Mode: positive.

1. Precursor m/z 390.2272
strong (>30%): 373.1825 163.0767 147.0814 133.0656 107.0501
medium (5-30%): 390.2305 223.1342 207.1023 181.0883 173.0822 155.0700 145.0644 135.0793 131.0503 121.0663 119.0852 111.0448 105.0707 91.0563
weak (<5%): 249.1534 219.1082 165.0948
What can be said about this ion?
The ion is C22H32NO5+. It comes off at 576 s.
Assigned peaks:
105.0707 C8H9+
107.0501 C7H7O+
111.0448 C6H7O2+
119.0852 C9H11+
131.0503 C9H7O+
133.0656 C9H9O+
145.0644 C10H9O+
147.0814 C10H11O+
155.0700 C8H11O3+
163.0767 C10H11O2+
173.0822 C8H13O4+
181.0883 C13H11N+•
207.1023 C12H15O3+
223.1342 C13H19O3+
390.2305 precursor

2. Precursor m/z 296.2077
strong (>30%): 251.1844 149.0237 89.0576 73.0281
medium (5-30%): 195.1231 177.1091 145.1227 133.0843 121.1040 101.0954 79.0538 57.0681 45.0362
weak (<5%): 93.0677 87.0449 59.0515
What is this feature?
Likely formula C13H26O6 ([M+NH4]+, ion C13H30NO6+). It comes off at 580 s.
Ranked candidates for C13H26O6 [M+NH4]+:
CCCCOCCOCCOCCOCCOC=O (in silico): 22%
none of these: 78%
Assigned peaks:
73.0281 C3H5O2+
79.0538 C6H7+
101.0954 C6H13O+
145.1227 C8H17O2+
195.1231 C8H19O5+
251.1844 C12H27O5+

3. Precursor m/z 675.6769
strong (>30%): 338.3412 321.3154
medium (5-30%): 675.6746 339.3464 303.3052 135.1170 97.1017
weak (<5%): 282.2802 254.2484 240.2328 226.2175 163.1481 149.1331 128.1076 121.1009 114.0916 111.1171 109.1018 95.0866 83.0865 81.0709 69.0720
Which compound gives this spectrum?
The ion is C44H87N2O2+. It comes off at 586 s.
Assigned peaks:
83.0865 C6H11+
95.0866 C7H11+
97.1017 C7H13+
111.1171 C8H15+
135.1170 C10H15+
149.1331 C11H17+
303.3052 C22H39+
321.3154 C22H41O+
338.3412 C22H44NO+
675.6746 precursor

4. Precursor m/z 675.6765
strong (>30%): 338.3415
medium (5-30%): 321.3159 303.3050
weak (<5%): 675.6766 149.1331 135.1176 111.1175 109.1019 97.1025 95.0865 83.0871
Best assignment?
The ion is C44H87N2O2+. It comes off at 589 s.
Assigned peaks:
303.3050 C22H39+
321.3159 C22H41O+
338.3415 C22H44NO+
675.6766 precursor

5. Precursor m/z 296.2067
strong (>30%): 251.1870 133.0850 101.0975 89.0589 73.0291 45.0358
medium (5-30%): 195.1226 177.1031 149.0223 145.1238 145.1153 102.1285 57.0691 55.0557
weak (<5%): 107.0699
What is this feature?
Likely formula C13H26O6 ([M+NH4]+, ion C13H30NO6+). It comes off at 593 s.
Ranked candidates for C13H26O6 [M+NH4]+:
CCCCOCCOCCOCCOCCOC=O (in silico): 22%
none of these: 78%
Assigned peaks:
57.0691 C4H9+
73.0291 C3H5O2+
89.0589 C4H9O2+
195.1226 C8H19O5+
251.1870 C12H27O5+

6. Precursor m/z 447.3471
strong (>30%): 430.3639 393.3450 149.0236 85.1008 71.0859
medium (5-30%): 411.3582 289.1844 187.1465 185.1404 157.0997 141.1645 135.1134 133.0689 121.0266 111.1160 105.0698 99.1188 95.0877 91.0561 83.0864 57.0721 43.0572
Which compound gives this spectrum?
Likely formula C28H46O4 ([M+H]+, ion C28H47O4+). It comes off at 593 s.
Assigned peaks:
71.0859 C5H11+
83.0864 C6H11+
85.1008 C6H13+
105.0698 C8H9+
111.1160 C8H15+
141.1645 C10H21+
149.0236 C8H5O3+

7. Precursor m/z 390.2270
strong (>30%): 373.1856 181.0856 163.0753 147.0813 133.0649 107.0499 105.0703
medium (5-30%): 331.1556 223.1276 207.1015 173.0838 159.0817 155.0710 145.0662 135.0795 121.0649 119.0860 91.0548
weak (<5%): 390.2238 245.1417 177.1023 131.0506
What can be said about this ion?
The ion is C22H32NO5+. It comes off at 594 s.
Assigned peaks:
91.0548 C7H7+
105.0703 C8H9+
107.0499 C7H7O+
119.0860 C9H11+
121.0649 C8H9O+
133.0649 C9H9O+
147.0813 C10H11O+
155.0710 C8H11O3+
159.0817 C11H11O+
163.0753 C10H11O2+
173.0838 C11H11NO+•
181.0856 C10H13O3+
207.1015 C12H15O3+
331.1556 C19H23O5+
390.2238 precursor

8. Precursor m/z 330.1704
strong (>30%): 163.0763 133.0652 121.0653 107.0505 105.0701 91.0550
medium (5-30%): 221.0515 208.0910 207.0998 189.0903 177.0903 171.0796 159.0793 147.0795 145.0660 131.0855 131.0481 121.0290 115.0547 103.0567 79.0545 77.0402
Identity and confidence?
C19H20O4, [M+NH4]+: 2,2`-{Methylenebis[(4,1-phenylene)oxymethylene]}bis(oxirane) or an isomer (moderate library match). c1cc(OCC2CO2)ccc1Cc1ccc(OCC2CO2)cc1. It comes off at 595 s.
Assigned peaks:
79.0545 C6H7+
91.0550 C7H7+
115.0547 C9H7+
121.0653 C8H9O+
133.0652 C9H9O+
145.0660 C10H9O+
163.0763 C10H11O2+
171.0796 C12H11O+
189.0903 C12H13O2+

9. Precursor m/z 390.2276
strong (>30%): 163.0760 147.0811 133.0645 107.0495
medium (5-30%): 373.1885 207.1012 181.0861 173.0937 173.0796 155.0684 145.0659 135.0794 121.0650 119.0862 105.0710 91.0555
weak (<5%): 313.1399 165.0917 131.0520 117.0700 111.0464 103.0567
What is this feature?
The ion is C22H32NO5+. It comes off at 595 s.
Assigned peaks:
105.0710 C8H9+
107.0495 C7H7O+
117.0700 C9H9+
119.0862 C9H11+
121.0650 C8H9O+
133.0645 C9H9O+
145.0659 C10H9O+
147.0811 C10H11O+
163.0760 C10H11O2+
165.0917 C10H13O2+
181.0861 C10H13O3+
207.1012 C12H15O3+

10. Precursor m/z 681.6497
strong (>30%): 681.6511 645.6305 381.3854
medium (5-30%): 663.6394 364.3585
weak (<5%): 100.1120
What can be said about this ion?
The ion is C42H85N2O4+. Likely class: Fatty Acyls. It comes off at 595 s.
Assigned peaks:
100.1120 C6H14N+
364.3585 C24H46NO+
381.3854 C24H49N2O+
645.6305 C42H81N2O2+
663.6394 C42H83N2O3+
681.6511 precursor

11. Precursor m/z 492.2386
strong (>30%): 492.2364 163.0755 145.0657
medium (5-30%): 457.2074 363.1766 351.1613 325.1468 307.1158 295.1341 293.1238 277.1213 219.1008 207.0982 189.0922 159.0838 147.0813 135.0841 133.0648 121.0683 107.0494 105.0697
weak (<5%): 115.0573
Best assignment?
The ion is C29H34NO6+. It comes off at 595 s.
Assigned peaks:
105.0697 C8H9+
107.0494 C7H7O+
133.0648 C9H9O+
145.0657 C10H9O+
147.0813 C10H11O+
163.0755 C10H11O2+
189.0922 C12H13O2+
219.1008 C13H15O3+
277.1213 C19H17O2+
295.1341 C19H19O3+
325.1468 C23H19NO+•
351.1613 C22H23O4+
363.1766 C27H23O+
492.2364 precursor

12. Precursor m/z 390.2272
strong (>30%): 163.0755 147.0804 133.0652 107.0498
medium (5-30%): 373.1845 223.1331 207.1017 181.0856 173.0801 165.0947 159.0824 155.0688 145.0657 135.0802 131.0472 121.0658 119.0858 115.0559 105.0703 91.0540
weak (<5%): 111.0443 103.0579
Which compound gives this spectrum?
The ion is C22H32NO5+. It comes off at 597 s.
Assigned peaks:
91.0540 C7H7+
105.0703 C8H9+
107.0498 C7H7O+
111.0443 C6H7O2+
119.0858 C9H11+
121.0658 C8H9O+
133.0652 C9H9O+
135.0802 C9H11O+
145.0657 C10H9O+
147.0804 C10H11O+
163.0755 C10H11O2+
173.0801 C8H13O4+
181.0856 C10H13O3+
207.1017 C12H15O3+
223.1331 C13H19O3+

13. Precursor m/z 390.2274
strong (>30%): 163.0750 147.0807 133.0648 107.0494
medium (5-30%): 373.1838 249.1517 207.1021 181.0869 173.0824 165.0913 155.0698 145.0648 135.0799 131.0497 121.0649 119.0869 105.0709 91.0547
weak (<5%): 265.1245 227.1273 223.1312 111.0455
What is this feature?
The ion is C22H32NO5+. It comes off at 601 s.
Assigned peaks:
91.0547 C7H7+
105.0709 C8H9+
107.0494 C7H7O+
121.0649 C8H9O+
131.0497 C9H7O+
133.0648 C9H9O+
135.0799 C9H11O+
145.0648 C10H9O+
147.0807 C10H11O+
155.0698 C8H11O3+
163.0750 C10H11O2+
165.0913 C10H13O2+
181.0869 C10H13O3+
207.1021 C12H15O3+
227.1273 C12H19O4+

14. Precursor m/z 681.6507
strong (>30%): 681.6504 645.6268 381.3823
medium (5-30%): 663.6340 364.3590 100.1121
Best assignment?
Likely formula C42H84N2O4 ([M+H]+, ion C42H85N2O4+). It comes off at 601 s.
Ranked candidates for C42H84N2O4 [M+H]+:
CCCCCCC(O)CCCCCCCCCCC(=O)NCCCCCCNC(=O)CCCCCCCCCCC(O)CCCCCC: 46%
CCCCCCCCC(O)CCCCCCCCC(=O)NCCCCCCNC(=O)CCCCCCCCC(O)CCCCCCCC: 5%
none of these: 49%
Assigned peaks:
100.1121 C6H14N+
364.3590 C24H46NO+
381.3823 C24H49N2O+
645.6268 C42H81N2O2+
681.6504 precursor

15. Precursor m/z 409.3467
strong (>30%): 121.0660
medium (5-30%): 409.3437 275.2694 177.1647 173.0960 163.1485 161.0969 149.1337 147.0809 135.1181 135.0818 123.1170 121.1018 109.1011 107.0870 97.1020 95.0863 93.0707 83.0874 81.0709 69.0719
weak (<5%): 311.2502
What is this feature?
Likely formula C29H44O ([M+H]+, ion C29H45O+). Likely class: Steroids and steroid derivatives. It comes off at 601 s.
Ranked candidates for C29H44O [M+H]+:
C=C(C)C(CC)CCC(C)C1CCC2C3CCC4=CC(=O)C=CC4(C)C3CCC12C (in silico): 14%
none of these: 86%
Assigned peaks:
81.0709 C6H9+
93.0707 C7H9+
95.0863 C7H11+
97.1020 C7H13+
109.1011 C8H13+
121.0660 C8H9O+
121.1018 C9H13+
123.1170 C9H15+
135.1181 C10H15+
147.0809 C10H11O+
149.1337 C11H17+
161.0969 C11H13O+
163.1485 C12H19+
173.0960 C12H13O+
177.1647 C13H21+
409.3437 precursor

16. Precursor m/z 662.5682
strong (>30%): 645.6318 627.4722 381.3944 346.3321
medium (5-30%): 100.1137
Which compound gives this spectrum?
Unassigned. It comes off at 618 s.

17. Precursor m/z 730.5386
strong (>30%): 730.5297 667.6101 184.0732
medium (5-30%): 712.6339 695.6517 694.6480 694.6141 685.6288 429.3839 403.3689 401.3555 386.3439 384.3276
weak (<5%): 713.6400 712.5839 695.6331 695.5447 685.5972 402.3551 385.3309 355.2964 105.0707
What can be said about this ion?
Fragments are those of a phosphatidylcholine. Mass fits PC 32:2, C40H76NO8P, as [M+H]+. It comes off at 619 s.
Assigned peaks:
105.0707 C8H9+
184.0732 C5H15NO4P+
384.3276 C26H42NO+
386.3439 C26H44NO+

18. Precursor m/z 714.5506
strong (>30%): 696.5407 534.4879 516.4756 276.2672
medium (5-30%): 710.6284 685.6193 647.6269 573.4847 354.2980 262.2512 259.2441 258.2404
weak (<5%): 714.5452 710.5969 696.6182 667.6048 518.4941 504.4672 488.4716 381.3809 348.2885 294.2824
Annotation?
Likely formula C40H75NO9 ([M+H]+, ion C40H76NO9+). Likely class: Sphingolipids. It comes off at 629 s.
Assigned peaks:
259.2441 C19H31+
276.2672 C19H34N+
518.4941 C34H64NO2+
534.4879 C34H64NO3+
696.5407 C40H74NO8+
714.5452 precursor

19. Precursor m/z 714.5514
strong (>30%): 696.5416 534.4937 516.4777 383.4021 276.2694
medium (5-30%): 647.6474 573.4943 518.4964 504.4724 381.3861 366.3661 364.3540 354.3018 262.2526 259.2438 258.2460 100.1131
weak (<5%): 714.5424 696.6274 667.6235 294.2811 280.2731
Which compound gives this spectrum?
Likely formula C40H75NO9 ([M+H]+, ion C40H76NO9+). Likely class: Sphingolipids. It comes off at 630 s.
Assigned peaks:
100.1131 C6H14N+
259.2438 C19H31+
262.2526 C18H32N+
276.2694 C19H34N+
294.2811 C19H36NO+
354.3018 C21H40NO3+
516.4777 C34H62NO2+
518.4964 C34H64NO2+
696.5416 C40H74NO8+

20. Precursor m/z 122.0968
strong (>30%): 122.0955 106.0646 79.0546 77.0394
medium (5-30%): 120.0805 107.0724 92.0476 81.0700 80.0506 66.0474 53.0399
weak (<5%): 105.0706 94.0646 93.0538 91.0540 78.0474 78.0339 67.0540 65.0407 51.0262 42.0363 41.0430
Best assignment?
Likely formula C8H11N ([M+H]+, ion C8H12N+). Likely class: Pyridines and derivatives. It comes off at 635 s.
Ranked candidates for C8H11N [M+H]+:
2,4,6-Trimethylpyridine, Cc1cc(C)nc(C)c1: 28%
2,3,6-trimethylpyridine, Cc1ccc(C)c(C)n1: 6%
2,3,5-Trimethylpyridine, Cc1cnc(C)c(C)c1: 4%
none of these: 62%
Assigned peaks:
67.0540 C5H7+
77.0394 C6H5+
78.0339 C5H4N+
79.0546 C6H7+
80.0506 C5H6N+
81.0700 C6H9+
91.0540 C7H7+
94.0646 C6H8N+
105.0706 C8H9+
106.0646 C7H8N+
107.0724 C7H9N+•
122.0955 precursor

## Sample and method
Source given for the study: unidentified soil organisms
MS platform: TripleTOF 5600
Method: positive mode, TripleTOF 5600
Material: soil
Dataset: Nitrogen deposition soil samples
Tags: untargeted soil metabolomics
